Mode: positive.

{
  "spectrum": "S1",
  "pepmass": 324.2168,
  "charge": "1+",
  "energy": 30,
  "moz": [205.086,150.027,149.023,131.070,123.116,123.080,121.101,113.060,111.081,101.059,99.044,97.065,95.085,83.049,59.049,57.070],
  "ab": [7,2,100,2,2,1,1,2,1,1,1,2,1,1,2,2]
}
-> Ion formula C18H30NO4+; adduct and structure open. Confidence 1.00. Retention 127 s.
Annotated peaks: 149.023 C8H5O3+ (C10H25NO lost)

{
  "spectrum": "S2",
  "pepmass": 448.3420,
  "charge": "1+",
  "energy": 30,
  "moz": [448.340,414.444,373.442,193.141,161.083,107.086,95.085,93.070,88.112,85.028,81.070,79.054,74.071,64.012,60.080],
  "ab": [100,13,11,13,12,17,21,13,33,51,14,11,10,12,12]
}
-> Ion formula C27H46NO4+; adduct and structure open. Confidence 0.99. Retention 124 s.
Annotated peaks: 60.080 C3H10N+; 79.054 C6H7+; 81.070 C6H9+; 85.028 C4H5O2+; 88.112 C5H14N+; 93.070 C7H9+; 95.085 C7H11+; 107.086 C8H11+; 161.083 C10H11NO+•; 448.340 C27H46NO4+ (precursor)

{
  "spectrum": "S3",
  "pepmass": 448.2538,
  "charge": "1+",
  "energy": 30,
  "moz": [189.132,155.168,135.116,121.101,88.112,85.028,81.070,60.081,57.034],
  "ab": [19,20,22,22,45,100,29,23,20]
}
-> Ion formula C21H38NO9+; adduct and structure open. Confidence 0.98. Retention 127 s.
Annotated peaks: 57.034 C3H5O+; 60.081 C3H10N+; 81.070 C6H9+; 85.028 C4H5O2+; 88.112 C5H14N+; 121.101 C9H13+; 135.116 C10H15+

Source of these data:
Mass spectrometer: Thermo Orbitrap ID-X Tribrid
Method: positive mode lipidomics, C18
Run type: pooled QC
Sample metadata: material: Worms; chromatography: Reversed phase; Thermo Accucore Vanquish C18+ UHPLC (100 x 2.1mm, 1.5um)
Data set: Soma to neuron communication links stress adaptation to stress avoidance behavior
